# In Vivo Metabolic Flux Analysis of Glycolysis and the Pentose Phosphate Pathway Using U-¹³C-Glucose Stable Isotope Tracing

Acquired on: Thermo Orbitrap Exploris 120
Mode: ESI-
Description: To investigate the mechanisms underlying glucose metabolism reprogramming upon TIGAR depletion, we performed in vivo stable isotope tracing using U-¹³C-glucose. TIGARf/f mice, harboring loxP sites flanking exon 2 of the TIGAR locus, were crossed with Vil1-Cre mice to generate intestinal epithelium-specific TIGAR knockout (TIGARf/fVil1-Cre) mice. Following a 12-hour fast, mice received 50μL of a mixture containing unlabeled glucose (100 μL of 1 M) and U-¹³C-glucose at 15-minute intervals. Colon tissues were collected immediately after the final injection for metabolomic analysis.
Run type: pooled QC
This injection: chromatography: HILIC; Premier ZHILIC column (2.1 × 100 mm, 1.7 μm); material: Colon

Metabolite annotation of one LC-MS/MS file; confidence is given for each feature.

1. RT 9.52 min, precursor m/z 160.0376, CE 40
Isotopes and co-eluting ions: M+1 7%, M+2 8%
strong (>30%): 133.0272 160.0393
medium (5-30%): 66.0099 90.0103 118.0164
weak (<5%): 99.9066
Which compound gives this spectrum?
Ion C5H2N7-, likely [M-H]- of C5H3N7; structure open.
Ranked candidates for C5H3N7 [M-H]-: N#CNc1nc(N)nc(C#N)n1 (in silico), p=13%; [4-(cyanoamino)-1,3,5-triazin-2-yl]cyanamide, N#CNc1ncnc(NC#N)n1, p=6%; N#Cc1nnc2ncnn2c1N, p=4%; N#Cc1nc(-n2cnnc2)n[nH]1 (in silico), p=3%; not listed, p=74%

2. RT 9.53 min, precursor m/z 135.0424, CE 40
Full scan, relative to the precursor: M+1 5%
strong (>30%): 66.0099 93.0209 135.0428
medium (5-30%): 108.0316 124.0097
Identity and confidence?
Ion C4H3N6-, likely [M-H]- of C4H4N6; structure open.
Ranked candidates for C4H4N6 [M-H]-: [1,2,4]triazolo[1,5-a][1,3,5]triazin-7-amine, Nc1ncnc2ncnn12, p=8%; 4,6-diamino-1,3,5-triazine-2-carbonitrile, N#Cc1nc(N)nc(N)n1, p=4%; not listed, p=88%

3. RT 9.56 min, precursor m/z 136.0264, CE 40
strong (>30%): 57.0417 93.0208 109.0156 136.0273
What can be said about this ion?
Ion C4H2N5O-, likely [M-H]- of C4H3N5O; structure open.

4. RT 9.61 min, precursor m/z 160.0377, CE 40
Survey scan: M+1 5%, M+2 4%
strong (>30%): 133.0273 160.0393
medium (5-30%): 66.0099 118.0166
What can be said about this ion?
Ion C5H2N7-, likely [M-H]- of C5H3N7; structure open.
Ranked candidates for C5H3N7 [M-H]-: N#CNc1nc(N)nc(C#N)n1 (in silico), p=13%; [4-(cyanoamino)-1,3,5-triazin-2-yl]cyanamide, N#CNc1ncnc(NC#N)n1, p=6%; N#Cc1nnc2ncnn2c1N, p=4%; N#Cc1nc(-n2cnnc2)n[nH]1 (in silico), p=3%; not listed, p=74%

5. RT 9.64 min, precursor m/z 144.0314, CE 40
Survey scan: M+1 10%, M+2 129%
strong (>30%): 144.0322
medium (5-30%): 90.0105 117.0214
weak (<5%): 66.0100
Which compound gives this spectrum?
Ion C6H2N5-, likely [M-H]- of C6H3N5; structure open.
Fragment ions: 144.0322 = C6H2N5- precursor; 90.0105 = C4N3- loss of C2H2N2

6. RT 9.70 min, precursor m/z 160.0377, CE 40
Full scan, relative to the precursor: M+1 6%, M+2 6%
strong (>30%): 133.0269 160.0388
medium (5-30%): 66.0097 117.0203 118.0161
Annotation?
Ion C5H2N7-, likely [M-H]- of C5H3N7; structure open.
Ranked candidates for C5H3N7 [M-H]-: N#CNc1nc(N)nc(C#N)n1 (in silico), p=13%; [4-(cyanoamino)-1,3,5-triazin-2-yl]cyanamide, N#CNc1ncnc(NC#N)n1, p=6%; N#Cc1nnc2ncnn2c1N, p=4%; N#Cc1nc(-n2cnnc2)n[nH]1 (in silico), p=3%; not listed, p=74%

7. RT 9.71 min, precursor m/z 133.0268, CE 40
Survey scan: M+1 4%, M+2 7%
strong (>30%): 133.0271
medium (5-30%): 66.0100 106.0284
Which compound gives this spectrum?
Ion formula C4HN6-; adduct and structure open. Possibly formed in the source.

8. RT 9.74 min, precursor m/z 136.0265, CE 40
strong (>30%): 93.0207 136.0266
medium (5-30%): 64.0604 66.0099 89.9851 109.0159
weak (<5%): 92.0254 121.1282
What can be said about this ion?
Ion C4H2N5O-, likely [M-H]- of C4H3N5O; structure open.

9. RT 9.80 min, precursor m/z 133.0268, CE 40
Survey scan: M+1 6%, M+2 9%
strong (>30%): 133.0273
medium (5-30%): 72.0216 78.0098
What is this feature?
Ion formula C4HN6-; adduct and structure open. Possibly formed in the source.
Fragment ions: 133.0273 = C4HN6- precursor; 78.0098 = C3N3- loss of CHN3

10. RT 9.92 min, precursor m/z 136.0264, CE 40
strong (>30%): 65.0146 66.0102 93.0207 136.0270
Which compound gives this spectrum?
Ion C4H2N5O-, likely [M-H]- of C4H3N5O; structure open.
Ranked candidates for C4H3N5O [M-H]-: 5,7-dihydroimidazo[4,5-e][1,2,4]triazin-6-one, O=c1[nH]c2ncnnc2[nH]1, p=5%; 4,7a-dihydrotriazolo[4,5-d]pyrimidin-5-one, O=C1N=CC2N=NN=C2N1, p=4%; 6H-[1,2,4]triazolo[1,5-a][1,3,5]triazin-7-one, O=c1[nH]cnc2ncnn12, p=4%; not listed, p=87%
Fragment ions: 136.0270 = C4H2N5O- precursor; 65.0146 = C3HN2- loss of CHN3O
